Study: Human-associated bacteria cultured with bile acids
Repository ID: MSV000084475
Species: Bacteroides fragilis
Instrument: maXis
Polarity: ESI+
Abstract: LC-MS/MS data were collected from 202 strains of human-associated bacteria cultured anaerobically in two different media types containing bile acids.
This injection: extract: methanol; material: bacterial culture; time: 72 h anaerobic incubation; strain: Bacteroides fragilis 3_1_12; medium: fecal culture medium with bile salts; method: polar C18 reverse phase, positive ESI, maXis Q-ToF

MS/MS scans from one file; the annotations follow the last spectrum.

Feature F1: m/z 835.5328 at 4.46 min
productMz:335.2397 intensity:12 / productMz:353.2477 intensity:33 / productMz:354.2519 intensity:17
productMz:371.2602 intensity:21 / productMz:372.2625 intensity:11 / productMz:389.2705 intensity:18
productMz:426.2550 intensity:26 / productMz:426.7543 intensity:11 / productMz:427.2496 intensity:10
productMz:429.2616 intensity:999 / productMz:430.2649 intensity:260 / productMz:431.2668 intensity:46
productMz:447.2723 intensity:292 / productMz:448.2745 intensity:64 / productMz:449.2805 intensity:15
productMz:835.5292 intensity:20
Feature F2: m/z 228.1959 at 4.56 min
productMz:79.0517 intensity:87 / productMz:81.0694 intensity:613 annotation:C6H9+ / productMz:84.0457 intensity:111
productMz:84.9588 intensity:129 / productMz:93.0704 intensity:164 annotation:C7H9+ / productMz:95.0848 intensity:999 annotation:C7H11+
productMz:96.0894 intensity:95 / productMz:97.9690 intensity:102 / productMz:105.9328 intensity:282
productMz:109.0999 intensity:244 / productMz:112.9894 intensity:140 / productMz:114.9444 intensity:87
productMz:117.9600 intensity:109 / productMz:121.9508 intensity:95 / productMz:131.9866 intensity:89
productMz:133.0484 intensity:104 / productMz:133.0970 intensity:131 / productMz:150.1364 intensity:109
productMz:152.1507 intensity:118 / productMz:152.9492 intensity:91 / productMz:176.1573 intensity:93
productMz:185.9263 intensity:109
Feature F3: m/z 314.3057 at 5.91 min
productMz:82.0639 intensity:25 / productMz:83.0484 intensity:46 annotation:C5H7O+ / productMz:83.0848 intensity:62 annotation:C6H11+
productMz:85.1017 intensity:51 annotation:C6H13+ / productMz:86.0597 intensity:31 / productMz:95.0852 intensity:80 annotation:C7H11+
productMz:97.0635 intensity:24 / productMz:97.1024 intensity:33 / productMz:99.0654 intensity:23
productMz:109.1019 intensity:30 / productMz:111.1157 intensity:23 / productMz:123.1153 intensity:33
productMz:254.2810 intensity:57 / productMz:266.2838 intensity:71 annotation:C18H36N+ (CH4O2 lost) / productMz:268.2995 intensity:328 annotation:C18H38N+ (CH2O2 lost)
productMz:269.3039 intensity:37 / productMz:278.2902 intensity:147 / productMz:284.2958 intensity:999 annotation:C18H38NO+ (CH2O lost)
productMz:285.2959 intensity:222 / productMz:296.2964 intensity:522 annotation:C19H38NO+ (H2O lost) / productMz:297.2980 intensity:75
productMz:314.3066 intensity:485 annotation:C19H40NO2+ precursor
Feature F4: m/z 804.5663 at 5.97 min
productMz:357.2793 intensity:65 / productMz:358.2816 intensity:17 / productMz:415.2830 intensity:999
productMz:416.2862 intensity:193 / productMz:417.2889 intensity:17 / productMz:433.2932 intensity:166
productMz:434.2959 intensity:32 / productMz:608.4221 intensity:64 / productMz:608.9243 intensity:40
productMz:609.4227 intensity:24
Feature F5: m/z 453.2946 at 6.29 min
productMz:83.0578 intensity:14 / productMz:86.0942 intensity:13 / productMz:110.0212 intensity:36 annotation:C3H5NNaO2+
productMz:128.0316 intensity:88 annotation:C3H7NNaO3+ / productMz:140.0315 intensity:45 annotation:C4H7NNaO3+ / productMz:159.9642 intensity:13
productMz:175.0399 intensity:15 / productMz:204.0200 intensity:16 / productMz:225.0022 intensity:17
productMz:227.0681 intensity:32 / productMz:290.3492 intensity:13 / productMz:321.2563 intensity:41
productMz:366.2653 intensity:446 annotation:C21H36NO4+ (CH6NNaO2 lost) / productMz:367.2630 intensity:66 / productMz:368.1953 intensity:19
productMz:368.2802 intensity:31 annotation:C21H38NO4+ (CH4NNaO2 lost) / productMz:391.2928 intensity:37 annotation:C21H40N2NaO3+ (CH2O3 lost) / productMz:392.3262 intensity:17
productMz:423.2767 intensity:21 / productMz:435.2861 intensity:93 / productMz:436.2908 intensity:36
productMz:453.2944 intensity:999 annotation:C22H42N2NaO6+ precursor
Feature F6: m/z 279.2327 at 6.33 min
productMz:77.0373 intensity:88 / productMz:79.0532 intensity:84 / productMz:81.0699 intensity:999 annotation:C6H9+
productMz:93.0688 intensity:158 / productMz:95.0863 intensity:629 annotation:C7H11+ / productMz:96.0908 intensity:84
productMz:109.1010 intensity:163 annotation:C8H13+ / productMz:121.0984 intensity:75 / productMz:131.0865 intensity:81 annotation:C10H11+
productMz:135.0816 intensity:79 / productMz:136.9325 intensity:105 / productMz:137.9847 intensity:93
productMz:161.1343 intensity:88 / productMz:177.1263 intensity:81 / productMz:188.0450 intensity:88
productMz:190.0828 intensity:91 / productMz:204.0302 intensity:75 / productMz:206.8879 intensity:81
productMz:206.9109 intensity:84 / productMz:220.0582 intensity:81 / productMz:243.1173 intensity:77
productMz:269.0890 intensity:102
Feature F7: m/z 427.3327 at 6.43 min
productMz:130.0650 intensity:286 annotation:C9H8N+ / productMz:132.0802 intensity:54 annotation:C9H10N+ / productMz:144.0808 intensity:325 annotation:C10H10N+
productMz:145.0825 intensity:67 / productMz:146.0602 intensity:88 annotation:C9H8NO+ / productMz:158.0974 intensity:80 annotation:C11H12N+
productMz:168.0809 intensity:370 annotation:C12H10N+ / productMz:169.0834 intensity:96 / productMz:170.0883 intensity:75
productMz:182.0963 intensity:199 annotation:C13H12N+ / productMz:188.0696 intensity:157 annotation:C11H10NO2+ / productMz:189.0757 intensity:59
productMz:200.0698 intensity:76 annotation:C12H10NO2+ / productMz:210.1253 intensity:73 / productMz:214.0864 intensity:75 annotation:C13H12NO2+
productMz:350.2888 intensity:302 / productMz:352.3000 intensity:138 annotation:C25H38N+ (C2H5NO2 lost) / productMz:354.3161 intensity:547 annotation:C25H40N+ (C2H3NO2 lost)
productMz:355.3168 intensity:101 / productMz:364.2986 intensity:163 annotation:C26H38N+ (CH5NO2 lost) / productMz:410.3059 intensity:999 annotation:C27H40NO2+ (NH3 lost)
productMz:411.3083 intensity:279
Feature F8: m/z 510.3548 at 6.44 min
productMz:86.0965 intensity:93 annotation:C5H12N+ / productMz:95.0831 intensity:91 / productMz:104.1076 intensity:555 annotation:C5H14NO+
productMz:105.1103 intensity:83 / productMz:124.9979 intensity:155 / productMz:128.9543 intensity:76
productMz:142.0293 intensity:94 / productMz:166.0658 intensity:74 annotation:C12H8N+ / productMz:173.1167 intensity:96 annotation:C9H17O3+
productMz:184.0742 intensity:999 annotation:C5H15NO4P+ / productMz:185.0738 intensity:172 / productMz:196.9230 intensity:211
productMz:230.9942 intensity:76 / productMz:240.1026 intensity:93 / productMz:242.9806 intensity:77
productMz:260.1687 intensity:89 / productMz:296.1470 intensity:100 / productMz:315.1949 intensity:76 annotation:C13H32O6P+
productMz:397.2246 intensity:79 / productMz:483.2041 intensity:96 / productMz:493.3596 intensity:85
productMz:507.2110 intensity:74
Feature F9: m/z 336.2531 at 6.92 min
productMz:81.0687 intensity:106 / productMz:83.0850 intensity:253 annotation:C6H11+ / productMz:93.0676 intensity:111
productMz:95.0851 intensity:146 annotation:C7H11+ / productMz:97.1004 intensity:88 annotation:C7H13+ / productMz:98.0973 intensity:82 annotation:C6H12N+
productMz:100.0751 intensity:115 annotation:C5H10NO+ / productMz:107.0872 intensity:104 / productMz:109.1008 intensity:340 annotation:C8H13+
productMz:114.0933 intensity:82 / productMz:121.0985 intensity:90 / productMz:128.1100 intensity:92
productMz:135.1182 intensity:147 / productMz:139.1097 intensity:102 / productMz:163.1493 intensity:98
productMz:174.9874 intensity:122 / productMz:189.0030 intensity:159 / productMz:203.0213 intensity:108
productMz:224.1293 intensity:999 annotation:C12H18NO3+ / productMz:225.1318 intensity:183 / productMz:321.3155 intensity:234
productMz:336.2525 intensity:526 annotation:C20H34NO3+ precursor

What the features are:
F1 (835.5328): The ion is C48H76NaO10+. Class: Steroids and steroid derivatives. Estimated probability 0.97.
F2 (228.1959): The ion is C13H26NO2+. Estimated probability 0.99.
F3 (314.3057): The ion is C19H40NO2+. Estimated probability 1.00.
Ranked candidates for C19H39NO2 [M+H]+: 2-amino-1-hydroxynonadecan-3-one, CCCCCCCCCCCCCCCCC(=O)C(N)CO, p=21% | other, p=79%
F4 (804.5663): No annotation.
F5 (453.2946): C22H42N2NaO6+; most likely C22H42N2O6 as [M+Na]+. No structure assigned. Class: Carboxylic acids and derivatives. Estimated probability 0.94.
Ranked candidates for C22H42N2O6 [M+Na]+: N-3-hydroxy-13-methyl-hexadecanoyl glycyl-serine, CC(C)CCCCCCCCCCCC(O)CC(=O)NCC(=O)NC(CO)C(=O)O, p=25% | CCCCCCCCCCCCCCC(O)CC(=O)NCC(=O)NC(CO)C(=O)O (in silico), p=6% | CCCC(C)CCCCCCCCCC(O)CC(=O)NCC(=O)NC(CO)C(=O)O, p=4% | other, p=65%
F6 (279.2327): The ion is C18H31O2+.
F7 (427.3327): The ion is C27H43N2O2+.
F8 (510.3548): Fragments are those of a lysophosphatidylcholine. Mass fits LPC 17:0, C25H52NO7P, as [M+H]+.
F9 (336.2531): The ion is C20H34NO3+.
